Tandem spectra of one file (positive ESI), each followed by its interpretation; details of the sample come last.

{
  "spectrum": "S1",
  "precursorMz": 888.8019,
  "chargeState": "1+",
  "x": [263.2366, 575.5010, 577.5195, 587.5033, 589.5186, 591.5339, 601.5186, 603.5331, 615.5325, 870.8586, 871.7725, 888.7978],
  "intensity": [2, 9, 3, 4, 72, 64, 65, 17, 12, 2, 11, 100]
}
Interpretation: triacylglycerol; TG 53:3; C56H102O6; [M+NH4]+. Only the total of carbons and double bonds is known. RT 636 s.
Peak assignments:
- 575.5010: C37H67O4+
- 587.5033: C38H67O4+
- 589.5186: C38H69O4+
- 591.5339: C38H71O4+
- 601.5186: C39H69O4+
- 603.5331: C39H71O4+
- 615.5325: C40H71O4+
- 871.7725: C56H103O6+ loss of NH3
- 888.7978: C56H106NO6+ (precursor)

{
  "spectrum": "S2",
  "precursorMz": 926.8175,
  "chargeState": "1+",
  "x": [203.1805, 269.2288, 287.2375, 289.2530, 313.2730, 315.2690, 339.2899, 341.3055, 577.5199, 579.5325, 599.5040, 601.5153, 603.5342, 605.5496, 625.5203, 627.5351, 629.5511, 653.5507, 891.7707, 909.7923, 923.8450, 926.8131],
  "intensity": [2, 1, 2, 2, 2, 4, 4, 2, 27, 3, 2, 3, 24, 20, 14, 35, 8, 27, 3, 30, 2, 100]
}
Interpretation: triacylglycerol; TG 56:5; C59H104O6; [M+NH4]+. RT 636 s.
Peak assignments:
- 203.1805: C15H23+
- 269.2288: C20H29+
- 287.2375: C20H31O+
- 289.2530: C20H33O+
- 313.2730: C19H37O3+
- 315.2690: C22H35O+
- 339.2899: C21H39O3+
- 341.3055: C21H41O3+
- 577.5199: C37H69O4+
- 579.5325: C37H71O4+
- 599.5040: C39H67O4+
- 603.5342: C39H71O4+
- 605.5496: C39H73O4+
- 625.5203: C41H69O4+
- 627.5351: C41H71O4+
- 629.5511: C41H73O4+
- 653.5507: C43H73O4+
- 909.7923: C59H105O6+ loss of NH3
- 926.8131: C59H108NO6+ (precursor)

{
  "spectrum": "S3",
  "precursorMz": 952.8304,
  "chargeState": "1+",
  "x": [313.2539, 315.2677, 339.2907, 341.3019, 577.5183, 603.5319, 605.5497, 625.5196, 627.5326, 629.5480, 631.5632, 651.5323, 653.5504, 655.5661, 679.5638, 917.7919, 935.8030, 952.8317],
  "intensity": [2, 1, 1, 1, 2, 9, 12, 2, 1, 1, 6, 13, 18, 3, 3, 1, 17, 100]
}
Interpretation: Level 3: TG 58:6 | C61H106O6 | [M+NH4]+. RT 639 s.
Peak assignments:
- 313.2539: C22H33O+
- 315.2677: C22H35O+
- 339.2907: C21H39O3+
- 577.5183: C37H69O4+
- 603.5319: C39H71O4+
- 605.5497: C39H73O4+
- 625.5196: C41H69O4+
- 629.5480: C41H73O4+
- 631.5632: C41H75O4+
- 651.5323: C43H71O4+
- 653.5504: C43H73O4+
- 655.5661: C43H75O4+
- 679.5638: C45H75O4+
- 917.7919: C61H105O5+ loss of H2O + NH3
- 935.8030: C61H107O6+ loss of NH3
- 952.8317: C61H110NO6+ (precursor)

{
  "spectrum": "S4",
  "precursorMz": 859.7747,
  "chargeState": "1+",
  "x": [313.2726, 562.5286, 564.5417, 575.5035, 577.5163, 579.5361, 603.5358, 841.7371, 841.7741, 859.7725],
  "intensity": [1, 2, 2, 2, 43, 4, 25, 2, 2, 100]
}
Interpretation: Ion C55H103O6+, likely [M+H]+ of C55H102O6; structure open. Likely class: Glycerolipids. RT 641 s.
Peak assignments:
- 575.5035: C37H67O4+
- 577.5163: C37H69O4+
- 579.5361: C37H71O4+
- 603.5358: C39H71O4+
- 859.7725: C55H103O6+ (precursor)

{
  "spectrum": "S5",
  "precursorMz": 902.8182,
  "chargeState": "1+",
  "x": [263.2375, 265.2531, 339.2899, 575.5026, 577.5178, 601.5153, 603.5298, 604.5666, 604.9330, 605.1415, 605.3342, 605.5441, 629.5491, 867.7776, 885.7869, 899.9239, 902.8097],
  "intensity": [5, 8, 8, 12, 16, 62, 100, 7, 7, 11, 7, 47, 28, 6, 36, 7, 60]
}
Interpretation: Level 3: TG 54:3 | C57H104O6 | [M+NH4]+. RT 641 s.
Peak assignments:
- 263.2375: C18H31O+
- 265.2531: C18H33O+
- 339.2899: C21H39O3+
- 575.5026: C37H67O4+
- 577.5178: C37H69O4+
- 604.5666: C39H74NO3+
- 629.5491: C41H73O4+
- 867.7776: C57H103O5+ loss of H2O + NH3
- 885.7869: C57H105O6+ loss of NH3
- 902.8097: C57H108NO6+ (precursor)

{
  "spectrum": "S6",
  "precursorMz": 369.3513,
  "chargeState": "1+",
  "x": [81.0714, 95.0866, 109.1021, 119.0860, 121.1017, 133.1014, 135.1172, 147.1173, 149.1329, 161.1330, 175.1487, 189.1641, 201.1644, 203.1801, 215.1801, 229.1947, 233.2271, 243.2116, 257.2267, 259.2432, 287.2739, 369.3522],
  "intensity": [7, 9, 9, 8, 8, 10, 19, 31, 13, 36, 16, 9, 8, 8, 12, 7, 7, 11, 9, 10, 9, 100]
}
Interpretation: Ion formula C27H45+; adduct and structure open. Likely class: Steroids and steroid derivatives. RT 642 s.
Peak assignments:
- 95.0866: C7H11+
- 109.1021: C8H13+
- 119.0860: C9H11+
- 121.1017: C9H13+
- 133.1014: C10H13+
- 135.1172: C10H15+
- 147.1173: C11H15+
- 149.1329: C11H17+
- 161.1330: C12H17+
- 175.1487: C13H19+ loss of C14H26
- 189.1641: C14H21+ loss of C13H24
- 201.1644: C15H21+ loss of C12H24
- 203.1801: C15H23+ loss of C12H22
- 215.1801: C16H23+ loss of C11H22
- 229.1947: C17H25+ loss of C10H20
- 233.2271: C17H29+ loss of C10H16
- 243.2116: C18H27+ loss of C9H18
- 257.2267: C19H29+ loss of C8H16
- 259.2432: C19H31+ loss of C8H14
- 287.2739: C21H35+ loss of C6H10
- 369.3522: C27H45+ (precursor)

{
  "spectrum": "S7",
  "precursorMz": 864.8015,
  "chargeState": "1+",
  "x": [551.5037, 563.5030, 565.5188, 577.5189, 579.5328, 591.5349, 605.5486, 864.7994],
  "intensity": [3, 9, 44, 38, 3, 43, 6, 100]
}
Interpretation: Level 3: TG 51:1 | C54H102O6 | [M+NH4]+. RT 646 s.
Peak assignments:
- 551.5037: C35H67O4+
- 563.5030: C36H67O4+
- 565.5188: C36H69O4+
- 577.5189: C37H69O4+
- 579.5328: C37H71O4+
- 591.5349: C38H71O4+
- 605.5486: C39H73O4+
- 864.7994: C54H106NO6+ (precursor)

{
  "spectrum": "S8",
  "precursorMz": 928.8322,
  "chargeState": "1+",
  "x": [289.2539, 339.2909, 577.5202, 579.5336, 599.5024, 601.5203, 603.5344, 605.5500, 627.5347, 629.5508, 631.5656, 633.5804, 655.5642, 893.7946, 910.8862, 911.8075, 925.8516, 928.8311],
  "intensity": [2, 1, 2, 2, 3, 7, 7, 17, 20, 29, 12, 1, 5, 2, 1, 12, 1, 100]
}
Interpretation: Lipid: TG 56:4 (C59H106O6, [M+NH4]+). RT 646 s.
Peak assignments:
- 289.2539: C20H33O+
- 577.5202: C37H69O4+
- 579.5336: C37H71O4+
- 599.5024: C39H67O4+
- 601.5203: C39H69O4+
- 603.5344: C39H71O4+
- 605.5500: C39H73O4+
- 627.5347: C41H71O4+
- 629.5508: C41H73O4+
- 631.5656: C41H75O4+
- 655.5642: C43H75O4+
- 893.7946: C59H105O5+ loss of H2O + NH3
- 911.8075: C59H107O6+ loss of NH3
- 928.8311: C59H110NO6+ (precursor)

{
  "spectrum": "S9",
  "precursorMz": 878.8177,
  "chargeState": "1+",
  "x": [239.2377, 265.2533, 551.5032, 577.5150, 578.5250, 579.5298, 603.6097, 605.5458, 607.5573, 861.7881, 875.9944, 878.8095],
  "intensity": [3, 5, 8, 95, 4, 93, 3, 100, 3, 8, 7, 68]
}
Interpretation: [M+NH4]+ of TG 52:1, C55H104O6 (rule-based lipid annotation). RT 652 s.
Peak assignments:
- 265.2533: C18H33O+
- 551.5032: C35H67O4+
- 861.7881: C55H105O6+ loss of NH3
- 878.8095: C55H108NO6+ (precursor)

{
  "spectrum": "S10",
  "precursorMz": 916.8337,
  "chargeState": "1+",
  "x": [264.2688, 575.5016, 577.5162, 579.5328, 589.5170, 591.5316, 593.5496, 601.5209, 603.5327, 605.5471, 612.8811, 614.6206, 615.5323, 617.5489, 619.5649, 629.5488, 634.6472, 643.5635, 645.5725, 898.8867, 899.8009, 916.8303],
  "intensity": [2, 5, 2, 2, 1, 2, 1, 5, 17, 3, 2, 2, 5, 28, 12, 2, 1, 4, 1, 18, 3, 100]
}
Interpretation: Lipid: TG 55:3 (C58H106O6, [M+NH4]+). RT 652 s.
Peak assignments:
- 264.2688: C18H34N+
- 575.5016: C37H67O4+
- 577.5162: C37H69O4+
- 579.5328: C37H71O4+
- 601.5209: C39H69O4+
- 603.5327: C39H71O4+
- 614.6206: C42H80NO+
- 615.5323: C40H71O4+
- 617.5489: C40H73O4+
- 619.5649: C40H75O4+
- 629.5488: C41H73O4+
- 634.6472: C42H84NO2+
- 643.5635: C42H75O4+
- 916.8303: C58H110NO6+ (precursor)

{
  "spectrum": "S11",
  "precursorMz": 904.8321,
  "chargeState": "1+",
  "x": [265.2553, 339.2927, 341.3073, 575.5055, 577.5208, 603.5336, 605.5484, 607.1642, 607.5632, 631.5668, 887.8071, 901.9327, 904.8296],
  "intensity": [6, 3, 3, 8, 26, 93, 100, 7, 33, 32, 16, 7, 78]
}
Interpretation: Level 3: TG 54:2 | C57H106O6 | [M+NH4]+. Sum composition; the individual chains are not resolved. RT 654 s.
Peak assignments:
- 575.5055: C37H67O4+
- 577.5208: C37H69O4+
- 603.5336: C39H71O4+
- 605.5484: C39H73O4+
- 607.5632: C39H75O4+
- 631.5668: C41H75O4+
- 887.8071: C57H107O6+ loss of NH3
- 904.8296: C57H110NO6+ (precursor)

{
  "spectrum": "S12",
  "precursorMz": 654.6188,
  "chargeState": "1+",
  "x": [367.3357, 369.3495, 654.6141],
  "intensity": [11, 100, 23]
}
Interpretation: Fragments are those of a cholesteryl ester. Mass fits CE 17:1, C44H76O2, as [M+NH4]+. RT 655 s.
Peak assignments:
- 367.3357: C27H43+
- 654.6141: C44H80NO2+ (precursor)

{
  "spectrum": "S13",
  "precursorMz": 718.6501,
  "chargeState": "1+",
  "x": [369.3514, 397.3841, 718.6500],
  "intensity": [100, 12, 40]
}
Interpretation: [M+NH4]+ of CE 22:4, C49H80O2 (rule-based lipid annotation). RT 656 s.
Peak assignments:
- 369.3514: C27H45+
- 397.3841: C29H49+
- 718.6500: C49H84NO2+ (precursor)

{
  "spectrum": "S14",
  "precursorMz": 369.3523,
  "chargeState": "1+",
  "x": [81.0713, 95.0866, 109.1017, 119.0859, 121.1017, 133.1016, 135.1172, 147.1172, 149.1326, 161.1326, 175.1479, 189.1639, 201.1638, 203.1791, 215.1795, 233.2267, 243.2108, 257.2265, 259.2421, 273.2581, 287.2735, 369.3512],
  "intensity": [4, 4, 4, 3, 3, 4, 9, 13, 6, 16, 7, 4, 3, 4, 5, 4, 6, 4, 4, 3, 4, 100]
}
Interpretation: Ion formula C27H45+; adduct and structure open. Likely class: Steroids and steroid derivatives. RT 666 s.
Peak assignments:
- 95.0866: C7H11+
- 109.1017: C8H13+
- 119.0859: C9H11+
- 121.1017: C9H13+
- 133.1016: C10H13+
- 135.1172: C10H15+
- 147.1172: C11H15+
- 149.1326: C11H17+
- 161.1326: C12H17+
- 175.1479: C13H19+ loss of C14H26
- 189.1639: C14H21+ loss of C13H24
- 201.1638: C15H21+ loss of C12H24
- 203.1791: C15H23+ loss of C12H22
- 215.1795: C16H23+ loss of C11H22
- 233.2267: C17H29+ loss of C10H16
- 243.2108: C18H27+ loss of C9H18
- 257.2265: C19H29+ loss of C8H16
- 259.2421: C19H31+ loss of C8H14
- 273.2581: C20H33+ loss of C7H12
- 287.2735: C21H35+ loss of C6H10
- 369.3512: C27H45+ (precursor)

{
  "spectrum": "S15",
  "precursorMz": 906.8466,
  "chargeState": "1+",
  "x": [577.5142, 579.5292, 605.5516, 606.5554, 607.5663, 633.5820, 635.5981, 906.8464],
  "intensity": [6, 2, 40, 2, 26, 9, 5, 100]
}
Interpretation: Level 3: TG 54:1 | C57H108O6 | [M+NH4]+. RT 669 s.
Peak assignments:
- 605.5516: C39H73O4+
- 607.5663: C39H75O4+
- 633.5820: C41H77O4+
- 635.5981: C41H79O4+
- 906.8464: C57H112NO6+ (precursor)

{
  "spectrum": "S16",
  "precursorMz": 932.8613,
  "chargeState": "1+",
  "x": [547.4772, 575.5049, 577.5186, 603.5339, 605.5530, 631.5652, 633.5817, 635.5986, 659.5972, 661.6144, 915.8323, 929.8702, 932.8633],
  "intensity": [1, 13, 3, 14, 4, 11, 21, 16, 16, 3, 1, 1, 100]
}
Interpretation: Level 3: TG 56:2 | C59H110O6 | [M+NH4]+. RT 669 s.
Peak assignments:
- 547.4772: C35H63O4+
- 575.5049: C37H67O4+
- 577.5186: C37H69O4+
- 603.5339: C39H71O4+
- 605.5530: C39H73O4+
- 631.5652: C41H75O4+
- 633.5817: C41H77O4+
- 635.5986: C41H79O4+
- 659.5972: C43H79O4+
- 661.6144: C43H81O4+
- 932.8633: C59H114NO6+ (precursor)

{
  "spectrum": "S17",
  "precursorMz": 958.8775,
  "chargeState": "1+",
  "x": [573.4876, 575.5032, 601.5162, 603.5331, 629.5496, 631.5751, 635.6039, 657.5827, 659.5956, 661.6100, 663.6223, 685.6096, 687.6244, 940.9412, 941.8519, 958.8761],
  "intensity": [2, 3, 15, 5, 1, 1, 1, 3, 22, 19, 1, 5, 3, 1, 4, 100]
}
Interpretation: Level 3: TG 58:3 | C61H112O6 | [M+NH4]+. RT 672 s.
Peak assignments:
- 573.4876: C37H65O4+
- 575.5032: C37H67O4+
- 601.5162: C39H69O4+
- 603.5331: C39H71O4+
- 629.5496: C41H73O4+
- 657.5827: C43H77O4+
- 659.5956: C43H79O4+
- 661.6100: C43H81O4+
- 685.6096: C45H81O4+
- 941.8519: C61H113O6+ loss of NH3
- 958.8761: C61H116NO6+ (precursor)

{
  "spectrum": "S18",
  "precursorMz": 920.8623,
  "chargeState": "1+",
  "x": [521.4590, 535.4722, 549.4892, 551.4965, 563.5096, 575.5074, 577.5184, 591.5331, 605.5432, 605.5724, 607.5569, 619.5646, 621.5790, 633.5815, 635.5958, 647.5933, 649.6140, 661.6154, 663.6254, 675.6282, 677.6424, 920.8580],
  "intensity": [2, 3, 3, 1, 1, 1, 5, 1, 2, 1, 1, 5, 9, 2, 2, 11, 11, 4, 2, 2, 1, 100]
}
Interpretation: Precursor ion composition C58H114NO6+; no structure assigned. RT 674 s.
Peak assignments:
- 521.4590: C33H61O4+
- 535.4722: C34H63O4+
- 549.4892: C35H65O4+
- 577.5184: C37H69O4+
- 591.5331: C38H71O4+
- 605.5432: C38H71NO4+•
- 619.5646: C40H75O4+
- 621.5790: C40H77O4+
- 633.5815: C41H77O4+
- 635.5958: C41H79O4+
- 649.6140: C42H81O4+
- 661.6154: C43H81O4+
- 663.6254: C43H83O4+
- 675.6282: C44H83O4+
- 677.6424: C44H85O4+
- 920.8580: C58H114NO6+ (precursor)

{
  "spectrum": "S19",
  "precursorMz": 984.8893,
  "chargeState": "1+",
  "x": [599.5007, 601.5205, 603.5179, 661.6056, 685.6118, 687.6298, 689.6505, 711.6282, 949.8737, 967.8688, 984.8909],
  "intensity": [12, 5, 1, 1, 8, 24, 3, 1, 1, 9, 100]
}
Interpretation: Lipid: TG 60:4 (C63H114O6, [M+NH4]+). RT 675 s.
Peak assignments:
- 599.5007: C39H67O4+
- 601.5205: C39H69O4+
- 685.6118: C45H81O4+
- 687.6298: C45H83O4+
- 689.6505: C45H85O4+
- 967.8688: C63H115O6+ loss of NH3
- 984.8909: C63H118NO6+ (precursor)

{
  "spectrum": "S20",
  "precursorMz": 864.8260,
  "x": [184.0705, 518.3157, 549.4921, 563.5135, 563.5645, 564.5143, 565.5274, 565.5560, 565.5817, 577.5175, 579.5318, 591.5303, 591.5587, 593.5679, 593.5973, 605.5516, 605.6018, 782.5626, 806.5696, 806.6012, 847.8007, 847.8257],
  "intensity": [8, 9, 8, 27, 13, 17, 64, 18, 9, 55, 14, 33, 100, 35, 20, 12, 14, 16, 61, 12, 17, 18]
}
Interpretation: No confident match or formula. RT 680 s.

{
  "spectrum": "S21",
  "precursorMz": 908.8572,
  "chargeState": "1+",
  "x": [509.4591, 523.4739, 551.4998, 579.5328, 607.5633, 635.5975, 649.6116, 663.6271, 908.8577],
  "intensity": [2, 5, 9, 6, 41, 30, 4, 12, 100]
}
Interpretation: Level 3: C57H110O6 | [M+NH4]+ | TG 54:0 or isomer. Belongs to triacylglycerol. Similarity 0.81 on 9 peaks. RT 682 s.
Peak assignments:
- 509.4591: C32H61O4+
- 523.4739: C33H63O4+
- 579.5328: C37H71O4+
- 607.5633: C39H75O4+
- 635.5975: C41H79O4+
- 649.6116: C42H81O4+
- 663.6271: C43H83O4+
- 908.8577: C57H114NO6+ (precursor)

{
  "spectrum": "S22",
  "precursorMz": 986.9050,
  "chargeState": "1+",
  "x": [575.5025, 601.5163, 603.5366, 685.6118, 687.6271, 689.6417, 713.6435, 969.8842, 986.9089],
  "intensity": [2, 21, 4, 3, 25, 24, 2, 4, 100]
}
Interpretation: Level 3: TG 60:3 | C63H116O6 | [M+NH4]+. RT 685 s.
Peak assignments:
- 575.5025: C37H67O4+
- 601.5163: C39H69O4+
- 603.5366: C39H71O4+
- 685.6118: C45H81O4+
- 687.6271: C45H83O4+
- 689.6417: C45H85O4+
- 713.6435: C47H85O4+
- 969.8842: C63H117O6+ loss of NH3
- 986.9089: C63H120NO6+ (precursor)

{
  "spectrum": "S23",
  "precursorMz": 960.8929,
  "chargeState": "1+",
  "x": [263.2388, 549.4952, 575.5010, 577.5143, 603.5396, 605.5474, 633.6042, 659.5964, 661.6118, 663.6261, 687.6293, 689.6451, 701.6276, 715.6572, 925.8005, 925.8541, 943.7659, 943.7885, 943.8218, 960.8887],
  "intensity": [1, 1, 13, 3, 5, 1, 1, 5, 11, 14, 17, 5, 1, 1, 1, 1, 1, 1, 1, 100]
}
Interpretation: Lipid: TG 58:2 (C61H114O6, [M+NH4]+). RT 687 s.
Peak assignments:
- 263.2388: C18H31O+
- 575.5010: C37H67O4+
- 603.5396: C39H71O4+
- 605.5474: C39H73O4+
- 659.5964: C43H79O4+
- 661.6118: C43H81O4+
- 663.6261: C43H83O4+
- 687.6293: C45H83O4+
- 689.6451: C45H85O4+
- 715.6572: C47H87O4+
- 925.8541: C61H113O5+ loss of H2O + NH3
- 960.8887: C61H118NO6+ (precursor)

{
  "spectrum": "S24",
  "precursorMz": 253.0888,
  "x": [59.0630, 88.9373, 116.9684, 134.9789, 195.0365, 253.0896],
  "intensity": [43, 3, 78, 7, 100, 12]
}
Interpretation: No confident match or formula. RT 689 s.

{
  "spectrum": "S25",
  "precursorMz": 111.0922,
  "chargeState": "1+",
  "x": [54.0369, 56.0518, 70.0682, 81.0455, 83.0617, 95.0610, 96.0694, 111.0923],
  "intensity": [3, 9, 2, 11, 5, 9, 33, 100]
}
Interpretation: Ion formula C6H11N2+; adduct and structure open. Likely class: Azoles. RT 696 s.
Peak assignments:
- 81.0455: C4H5N2+ loss of C2H6
- 83.0617: C4H7N2+ loss of C2H4
- 95.0610: C5H7N2+ loss of CH4
- 111.0923: C6H11N2+ (precursor)

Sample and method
Source: Homo sapiens
Method: QTOF positive mode
Clinical group: treatment-resistant depression
Time: baseline before first ECT
Treatment: electroconvulsive therapy
Material: blood plasma
Study: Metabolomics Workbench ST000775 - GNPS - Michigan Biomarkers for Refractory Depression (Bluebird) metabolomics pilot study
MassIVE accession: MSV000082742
